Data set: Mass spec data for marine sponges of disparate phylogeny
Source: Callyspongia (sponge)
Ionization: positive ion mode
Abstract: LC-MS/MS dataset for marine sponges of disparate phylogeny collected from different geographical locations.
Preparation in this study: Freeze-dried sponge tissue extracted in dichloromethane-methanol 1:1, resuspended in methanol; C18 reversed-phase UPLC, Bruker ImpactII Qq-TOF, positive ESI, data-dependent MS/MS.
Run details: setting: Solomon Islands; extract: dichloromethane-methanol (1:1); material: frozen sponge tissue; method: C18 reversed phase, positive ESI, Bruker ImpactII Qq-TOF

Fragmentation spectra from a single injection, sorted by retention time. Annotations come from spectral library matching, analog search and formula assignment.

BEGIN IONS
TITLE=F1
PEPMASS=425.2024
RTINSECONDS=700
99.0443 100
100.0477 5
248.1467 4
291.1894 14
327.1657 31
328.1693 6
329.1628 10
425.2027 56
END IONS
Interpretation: No annotation.

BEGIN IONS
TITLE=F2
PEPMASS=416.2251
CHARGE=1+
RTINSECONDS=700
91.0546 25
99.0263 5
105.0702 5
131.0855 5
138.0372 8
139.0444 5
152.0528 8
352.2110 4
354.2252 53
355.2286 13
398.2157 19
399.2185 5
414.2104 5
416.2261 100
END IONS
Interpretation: Ion C24H34NO3S+, likely [M+H]+ of C24H33NO3S; structure open.
Peaks: m/z 416.2261 precursor; m/z 398.2157 C24H32NO2S+ (H2O lost); m/z 354.2252 C23H32NS+ (CH2O3 lost); m/z 152.0528 C8H10NS+; m/z 138.0372 C7H8NS+; m/z 131.0855 C10H11+; m/z 105.0702 C8H9+; m/z 99.0263 C5H7S+; m/z 91.0546 C7H7+

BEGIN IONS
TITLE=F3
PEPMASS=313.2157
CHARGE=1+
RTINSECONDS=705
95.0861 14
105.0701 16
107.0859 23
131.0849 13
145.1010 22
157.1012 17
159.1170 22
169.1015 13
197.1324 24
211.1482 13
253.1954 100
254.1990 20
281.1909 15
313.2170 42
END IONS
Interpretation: Composition C21H29O2+; not identified further.
Peaks: m/z 313.2170 precursor; m/z 253.1954 C19H25+ (C2H4O2 lost); m/z 211.1482 C16H19+; m/z 197.1324 C15H17+; m/z 169.1015 C13H13+; m/z 159.1170 C12H15+; m/z 157.1012 C12H13+; m/z 145.1010 C11H13+; m/z 131.0849 C10H11+; m/z 107.0859 C8H11+; m/z 105.0701 C8H9+; m/z 95.0861 C7H11+

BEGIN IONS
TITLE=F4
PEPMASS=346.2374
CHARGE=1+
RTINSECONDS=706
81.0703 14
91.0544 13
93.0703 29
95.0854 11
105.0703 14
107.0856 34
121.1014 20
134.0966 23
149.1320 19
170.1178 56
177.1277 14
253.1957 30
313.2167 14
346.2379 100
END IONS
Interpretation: Composition C21H32NO3+; not identified further.
Peaks: m/z 346.2379 precursor; m/z 253.1957 C19H25+ (C2H7NO3 lost); m/z 177.1277 C12H17O+; m/z 170.1178 C9H16NO2+; m/z 149.1320 C11H17+; m/z 134.0966 C9H12N+; m/z 121.1014 C9H13+; m/z 107.0856 C8H11+; m/z 105.0703 C8H9+; m/z 95.0854 C7H11+; m/z 93.0703 C7H9+; m/z 91.0544 C7H7+; m/z 81.0703 C6H9+

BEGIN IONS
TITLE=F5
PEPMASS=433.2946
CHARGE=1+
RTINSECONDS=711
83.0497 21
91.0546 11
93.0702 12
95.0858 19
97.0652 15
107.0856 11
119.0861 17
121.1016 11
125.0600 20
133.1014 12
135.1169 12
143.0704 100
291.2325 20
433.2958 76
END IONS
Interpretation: Composition C26H41O5+; not identified further.
Peaks: m/z 433.2958 precursor; m/z 291.2325 C19H31O2+; m/z 143.0704 C7H11O3+; m/z 135.1169 C10H15+; m/z 133.1014 C10H13+; m/z 125.0600 C7H9O2+; m/z 121.1016 C9H13+; m/z 119.0861 C9H11+; m/z 107.0856 C8H11+; m/z 97.0652 C6H9O+; m/z 95.0858 C7H11+; m/z 93.0702 C7H9+; m/z 91.0546 C7H7+; m/z 83.0497 C5H7O+

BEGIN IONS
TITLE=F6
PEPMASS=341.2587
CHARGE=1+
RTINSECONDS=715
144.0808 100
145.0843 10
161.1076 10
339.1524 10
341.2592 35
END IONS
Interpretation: Ion C22H33N2O+, likely [M+H]+ of C22H32N2O; structure open. Likely class: Indoles and derivatives.
Peaks: m/z 341.2592 precursor; m/z 161.1076 C10H13N2+; m/z 144.0808 C10H10N+

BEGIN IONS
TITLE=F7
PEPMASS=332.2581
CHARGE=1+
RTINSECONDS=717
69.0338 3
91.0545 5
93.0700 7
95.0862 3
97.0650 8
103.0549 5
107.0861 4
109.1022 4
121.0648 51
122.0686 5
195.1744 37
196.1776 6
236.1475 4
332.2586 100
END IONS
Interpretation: Composition C21H34NO2+; not identified further. Likely class: Phenols.
Peaks: m/z 332.2586 precursor; m/z 195.1744 C13H23O+; m/z 121.0648 C8H9O+; m/z 107.0861 C8H11+; m/z 103.0549 C8H7+; m/z 97.0650 C6H9O+; m/z 95.0862 C7H11+; m/z 93.0700 C7H9+; m/z 91.0545 C7H7+; m/z 69.0338 C4H5O+

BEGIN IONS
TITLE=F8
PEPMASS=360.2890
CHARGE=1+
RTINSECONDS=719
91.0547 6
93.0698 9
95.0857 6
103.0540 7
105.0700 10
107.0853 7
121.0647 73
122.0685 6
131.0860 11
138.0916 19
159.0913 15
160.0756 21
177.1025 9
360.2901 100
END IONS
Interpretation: Ion C23H38NO2+, likely [M+H]+ of C23H37NO2; structure open.
Peaks: m/z 360.2901 precursor; m/z 160.0756 C10H10NO+; m/z 138.0916 C8H12NO+; m/z 131.0860 C10H11+; m/z 121.0647 C8H9O+; m/z 107.0853 C8H11+; m/z 105.0700 C8H9+; m/z 103.0540 C8H7+; m/z 95.0857 C7H11+; m/z 93.0698 C7H9+; m/z 91.0547 C7H7+

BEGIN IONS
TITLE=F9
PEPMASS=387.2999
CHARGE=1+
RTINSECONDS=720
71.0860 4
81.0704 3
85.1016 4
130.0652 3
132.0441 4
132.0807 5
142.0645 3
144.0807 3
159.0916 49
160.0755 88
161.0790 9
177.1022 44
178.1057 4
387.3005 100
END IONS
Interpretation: Ion C24H39N2O2+, likely [M+H]+ of C24H38N2O2; structure open. Likely class: Indoles and derivatives.
Candidates for C24H38N2O2 [M+H]+, with the chance of each: N-[2-(5-hydroxy-1H-indol-3-yl)ethyl]tetradecanamide, CCCCCCCCCCCCCC(=O)NCCc1c[nH]c2ccc(O)cc12 (in silico): 11%; other: 89%
Peaks: m/z 387.3005 precursor; m/z 177.1022 C10H13N2O+; m/z 160.0755 C10H10NO+; m/z 159.0916 C10H11N2+; m/z 132.0807 C9H10N+; m/z 132.0441 C8H6NO+; m/z 85.1016 C6H13+; m/z 71.0860 C5H11+

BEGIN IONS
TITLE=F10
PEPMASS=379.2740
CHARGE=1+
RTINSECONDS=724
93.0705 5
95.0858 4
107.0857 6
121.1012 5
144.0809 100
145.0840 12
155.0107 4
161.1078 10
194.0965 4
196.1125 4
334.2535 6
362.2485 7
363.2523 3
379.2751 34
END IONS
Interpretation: Ion C25H35N2O+, likely [M+H]+ of C25H34N2O; structure open.
Peaks: m/z 379.2751 precursor; m/z 362.2485 C25H32NO+ (NH3 lost); m/z 334.2535 C24H32N+ (CH3NO lost); m/z 196.1125 C14H14N+; m/z 194.0965 C14H12N+; m/z 161.1078 C10H13N2+; m/z 144.0809 C10H10N+; m/z 121.1012 C9H13+; m/z 107.0857 C8H11+; m/z 95.0858 C7H11+; m/z 93.0705 C7H9+

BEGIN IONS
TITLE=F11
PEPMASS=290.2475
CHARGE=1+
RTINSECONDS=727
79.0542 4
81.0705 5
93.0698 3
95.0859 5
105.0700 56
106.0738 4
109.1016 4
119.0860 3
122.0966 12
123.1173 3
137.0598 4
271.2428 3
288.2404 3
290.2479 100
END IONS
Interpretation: Ion C19H32NO+, likely [M+H]+ of C19H31NO; structure open. Likely class: Fatty Acyls.
Candidates for C19H31NO [M+H]+, with the chance of each: N-(2-phenylethyl)undecanamide, CCCCCCCCCCC(=O)NCCc1ccccc1 (in silico): 17%; other: 83%
Peaks: m/z 123.1173 C9H15+; m/z 122.0966 C8H12N+; m/z 119.0860 C9H11+; m/z 109.1016 C8H13+; m/z 105.0700 C8H9+; m/z 95.0859 C7H11+; m/z 93.0698 C7H9+; m/z 81.0705 C6H9+; m/z 79.0542 C6H7+

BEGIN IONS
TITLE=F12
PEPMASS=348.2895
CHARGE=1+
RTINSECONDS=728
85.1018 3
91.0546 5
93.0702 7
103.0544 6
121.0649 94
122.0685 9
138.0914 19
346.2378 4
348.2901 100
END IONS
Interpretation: Composition C22H38NO2+; not identified further. Likely class: Phenols.
Peaks: m/z 348.2901 precursor; m/z 138.0914 C8H12NO+; m/z 121.0649 C8H9O+; m/z 103.0544 C8H7+; m/z 93.0702 C7H9+; m/z 91.0546 C7H7+

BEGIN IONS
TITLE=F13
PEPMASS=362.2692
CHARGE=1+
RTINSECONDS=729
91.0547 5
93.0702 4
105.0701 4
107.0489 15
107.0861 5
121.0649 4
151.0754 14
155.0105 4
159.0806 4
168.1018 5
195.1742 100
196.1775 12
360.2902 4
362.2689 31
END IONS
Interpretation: Composition C22H36NO3+; not identified further. Likely class: Phenols.
Peaks: m/z 362.2689 precursor; m/z 195.1742 C13H23O+; m/z 168.1018 C9H14NO2+; m/z 159.0806 C11H11O+; m/z 151.0754 C9H11O2+; m/z 107.0861 C8H11+; m/z 107.0489 C7H7O+; m/z 91.0547 C7H7+

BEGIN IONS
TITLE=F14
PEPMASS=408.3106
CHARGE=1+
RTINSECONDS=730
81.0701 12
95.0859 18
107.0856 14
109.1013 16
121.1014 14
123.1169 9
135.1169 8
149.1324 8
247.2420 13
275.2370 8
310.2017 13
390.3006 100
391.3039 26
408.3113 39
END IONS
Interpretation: Ion C24H42NO4+, likely [M+H]+ of C24H41NO4; structure open.
Peaks: m/z 408.3113 precursor; m/z 390.3006 C24H40NO3+ (H2O lost); m/z 310.2017 C17H28NO4+ (C7H14 lost); m/z 275.2370 C19H31O+; m/z 247.2420 C18H31+; m/z 149.1324 C11H17+; m/z 135.1169 C10H15+; m/z 123.1169 C9H15+; m/z 121.1014 C9H13+; m/z 109.1013 C8H13+; m/z 107.0856 C8H11+; m/z 95.0859 C7H11+; m/z 81.0701 C6H9+

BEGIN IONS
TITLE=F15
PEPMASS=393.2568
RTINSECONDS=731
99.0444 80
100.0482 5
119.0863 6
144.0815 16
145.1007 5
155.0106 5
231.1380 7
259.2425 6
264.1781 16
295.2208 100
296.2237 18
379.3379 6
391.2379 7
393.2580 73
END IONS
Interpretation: No annotation.

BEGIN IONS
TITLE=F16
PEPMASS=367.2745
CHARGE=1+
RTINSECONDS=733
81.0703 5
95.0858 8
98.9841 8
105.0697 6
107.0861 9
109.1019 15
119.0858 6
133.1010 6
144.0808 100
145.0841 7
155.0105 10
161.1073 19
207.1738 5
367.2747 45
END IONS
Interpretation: Ion C24H35N2O+, likely [M+H]+ of C24H34N2O; structure open.
Peaks: m/z 367.2747 precursor; m/z 207.1738 C14H23O+; m/z 161.1073 C10H13N2+; m/z 144.0808 C10H10N+; m/z 133.1010 C10H13+; m/z 119.0858 C9H11+; m/z 107.0861 C8H11+; m/z 105.0697 C8H9+; m/z 95.0858 C7H11+; m/z 81.0703 C6H9+

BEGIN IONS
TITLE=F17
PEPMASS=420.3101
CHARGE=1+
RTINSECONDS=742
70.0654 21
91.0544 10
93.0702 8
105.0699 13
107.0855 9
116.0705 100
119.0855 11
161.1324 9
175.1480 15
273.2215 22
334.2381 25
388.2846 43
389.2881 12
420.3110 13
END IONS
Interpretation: Ion C25H42NO4+, likely [M+H]+ of C25H41NO4; structure open.
Peaks: m/z 420.3110 precursor; m/z 388.2846 C24H38NO3+ (CH4O lost); m/z 334.2381 C20H32NO3+ (C5H10O lost); m/z 273.2215 C19H29O+; m/z 175.1480 C13H19+; m/z 161.1324 C12H17+; m/z 119.0855 C9H11+; m/z 116.0705 C5H10NO2+; m/z 107.0855 C8H11+; m/z 105.0699 C8H9+; m/z 93.0702 C7H9+; m/z 91.0544 C7H7+; m/z 70.0654 C4H8N+

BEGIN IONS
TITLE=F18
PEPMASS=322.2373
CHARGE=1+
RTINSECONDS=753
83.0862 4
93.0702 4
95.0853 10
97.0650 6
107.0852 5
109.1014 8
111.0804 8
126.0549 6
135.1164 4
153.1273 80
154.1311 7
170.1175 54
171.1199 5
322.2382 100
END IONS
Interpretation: Composition C19H32NO3+; not identified further.
Peaks: m/z 322.2382 precursor; m/z 170.1175 C9H16NO2+; m/z 153.1273 C10H17O+; m/z 135.1164 C10H15+; m/z 126.0549 C6H8NO2+; m/z 111.0804 C7H11O+; m/z 109.1014 C8H13+; m/z 107.0852 C8H11+; m/z 97.0650 C6H9O+; m/z 95.0853 C7H11+; m/z 93.0702 C7H9+; m/z 83.0862 C6H11+

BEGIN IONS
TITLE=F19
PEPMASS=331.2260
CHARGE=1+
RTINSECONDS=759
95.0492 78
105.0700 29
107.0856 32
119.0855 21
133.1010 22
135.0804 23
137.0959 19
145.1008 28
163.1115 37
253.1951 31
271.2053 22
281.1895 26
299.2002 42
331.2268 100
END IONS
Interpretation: Composition C21H31O3+; not identified further.
Peaks: m/z 331.2268 precursor; m/z 299.2002 C20H27O2+ (CH4O lost); m/z 281.1895 C20H25O+ (CH6O2 lost); m/z 271.2053 C19H27O+ (C2H4O2 lost); m/z 253.1951 C19H25+ (C2H6O3 lost); m/z 163.1115 C11H15O+; m/z 145.1008 C11H13+; m/z 137.0959 C9H13O+; m/z 135.0804 C9H11O+; m/z 133.1010 C10H13+; m/z 119.0855 C9H11+; m/z 107.0856 C8H11+; m/z 105.0700 C8H9+; m/z 95.0492 C6H7O+

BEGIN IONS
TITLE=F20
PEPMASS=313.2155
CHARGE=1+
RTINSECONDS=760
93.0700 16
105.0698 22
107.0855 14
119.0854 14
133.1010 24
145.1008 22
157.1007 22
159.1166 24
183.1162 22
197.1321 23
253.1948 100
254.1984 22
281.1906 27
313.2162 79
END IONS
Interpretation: Composition C21H29O2+; not identified further.
Peaks: m/z 313.2162 precursor; m/z 281.1906 C20H25O+ (CH4O lost); m/z 253.1948 C19H25+ (C2H4O2 lost); m/z 197.1321 C15H17+; m/z 183.1162 C14H15+; m/z 159.1166 C12H15+; m/z 157.1007 C12H13+; m/z 145.1008 C11H13+; m/z 133.1010 C10H13+; m/z 119.0854 C9H11+; m/z 107.0855 C8H11+; m/z 105.0698 C8H9+; m/z 93.0700 C7H9+

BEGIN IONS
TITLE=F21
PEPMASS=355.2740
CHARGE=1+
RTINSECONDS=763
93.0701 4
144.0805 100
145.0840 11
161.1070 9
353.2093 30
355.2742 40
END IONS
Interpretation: Ion C23H35N2O+, likely [M+H]+ of C23H34N2O; structure open. Likely class: Indoles and derivatives.
Peaks: m/z 355.2742 precursor; m/z 161.1070 C10H13N2+; m/z 144.0805 C10H10N+

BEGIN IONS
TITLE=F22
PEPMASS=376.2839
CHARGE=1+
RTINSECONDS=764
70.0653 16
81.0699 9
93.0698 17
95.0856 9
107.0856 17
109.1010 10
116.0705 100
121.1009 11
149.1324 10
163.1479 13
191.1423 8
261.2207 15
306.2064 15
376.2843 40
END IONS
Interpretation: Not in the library, but it fragments like FA 18:3 amide of leucine offset by -16.0313 = -CH4. So [M+H]+ of C23H37NO3. The formula is firmer than the structure.
Peaks: m/z 376.2843 precursor; m/z 261.2207 C18H29O+; m/z 163.1479 C12H19+; m/z 149.1324 C11H17+; m/z 121.1009 C9H13+; m/z 116.0705 C5H10NO2+; m/z 109.1010 C8H13+; m/z 107.0856 C8H11+; m/z 95.0856 C7H11+; m/z 93.0698 C7H9+; m/z 81.0699 C6H9+; m/z 70.0653 C4H8N+

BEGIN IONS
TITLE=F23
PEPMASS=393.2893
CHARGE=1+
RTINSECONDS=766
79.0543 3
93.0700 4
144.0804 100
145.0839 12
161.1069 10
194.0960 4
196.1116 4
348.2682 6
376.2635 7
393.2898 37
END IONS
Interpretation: Ion C26H37N2O+, likely [M+H]+ of C26H36N2O; structure open. Likely class: Indoles and derivatives.
Peaks: m/z 393.2898 precursor; m/z 376.2635 C26H34NO+ (NH3 lost); m/z 348.2682 C25H34N+ (CH3NO lost); m/z 161.1069 C10H13N2+; m/z 144.0804 C10H10N+

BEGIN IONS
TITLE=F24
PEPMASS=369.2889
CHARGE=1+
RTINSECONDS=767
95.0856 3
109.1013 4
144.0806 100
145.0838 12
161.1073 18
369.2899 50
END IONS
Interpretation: Composition C24H37N2O+; not identified further. Likely class: Indoles and derivatives.
Peaks: m/z 369.2899 precursor; m/z 161.1073 C10H13N2+; m/z 144.0806 C10H10N+; m/z 109.1013 C8H13+

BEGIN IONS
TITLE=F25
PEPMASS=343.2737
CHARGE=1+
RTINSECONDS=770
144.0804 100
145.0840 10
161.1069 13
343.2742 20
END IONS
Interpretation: Level 2: tryptamine-C12:0 | C22H34N2O | [M+H]+ | c12ccccc1c(CCNC(=O)CCCCCCCCCCC)c[nH]2 Branching and double-bond position are not determined by this spectrum.
Peaks: m/z 343.2742 precursor; m/z 161.1069 C10H13N2+; m/z 144.0804 C10H10N+

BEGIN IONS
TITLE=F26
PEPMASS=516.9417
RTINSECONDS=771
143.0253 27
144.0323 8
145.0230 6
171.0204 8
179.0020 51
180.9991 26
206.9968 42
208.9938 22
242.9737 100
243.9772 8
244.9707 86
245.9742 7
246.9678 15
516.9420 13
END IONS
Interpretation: No annotation.

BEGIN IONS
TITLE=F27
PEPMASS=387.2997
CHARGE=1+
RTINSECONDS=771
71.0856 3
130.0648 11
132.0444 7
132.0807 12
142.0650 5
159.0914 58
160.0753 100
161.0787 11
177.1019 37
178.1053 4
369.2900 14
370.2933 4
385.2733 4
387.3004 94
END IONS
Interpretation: Ion C24H39N2O2+, likely [M+H]+ of C24H38N2O2; structure open. Likely class: Indoles and derivatives.
Candidates for C24H38N2O2 [M+H]+, with the chance of each: N-[2-(5-hydroxy-1H-indol-3-yl)ethyl]tetradecanamide, CCCCCCCCCCCCCC(=O)NCCc1c[nH]c2ccc(O)cc12 (in silico): 11%; other: 89%
Peaks: m/z 387.3004 precursor; m/z 369.2900 C24H37N2O+ (H2O lost); m/z 177.1019 C10H13N2O+; m/z 160.0753 C10H10NO+; m/z 159.0914 C10H11N2+; m/z 142.0650 C10H8N+; m/z 132.0807 C9H10N+; m/z 132.0444 C8H6NO+; m/z 130.0648 C9H8N+

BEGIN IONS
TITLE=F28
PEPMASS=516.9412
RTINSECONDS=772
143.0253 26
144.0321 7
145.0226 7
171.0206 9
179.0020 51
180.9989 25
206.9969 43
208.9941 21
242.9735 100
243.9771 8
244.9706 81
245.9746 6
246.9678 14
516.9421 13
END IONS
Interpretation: Not annotated.

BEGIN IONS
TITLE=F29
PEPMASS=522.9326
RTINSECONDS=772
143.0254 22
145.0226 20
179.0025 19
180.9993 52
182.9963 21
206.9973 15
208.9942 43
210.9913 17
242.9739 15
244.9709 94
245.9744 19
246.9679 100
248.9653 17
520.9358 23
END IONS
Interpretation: Not annotated.

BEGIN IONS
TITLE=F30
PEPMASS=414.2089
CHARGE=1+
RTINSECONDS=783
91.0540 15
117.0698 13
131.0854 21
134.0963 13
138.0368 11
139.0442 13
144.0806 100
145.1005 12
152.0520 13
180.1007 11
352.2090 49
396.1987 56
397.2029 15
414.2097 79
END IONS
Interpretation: Best ion formula, uncertain: C24H32NO3S+.
Peaks: m/z 414.2097 precursor; m/z 396.1987 C24H30NO2S+ (H2O lost); m/z 352.2090 C23H30NS+ (CH2O3 lost); m/z 180.1007 C10H14NO2+; m/z 152.0520 C8H10NS+; m/z 145.1005 C11H13+; m/z 144.0806 C10H10N+; m/z 139.0442 C7H9NS+•; m/z 138.0368 C7H8NS+; m/z 134.0963 C9H12N+; m/z 131.0854 C10H11+; m/z 117.0698 C9H9+; m/z 91.0540 C7H7+
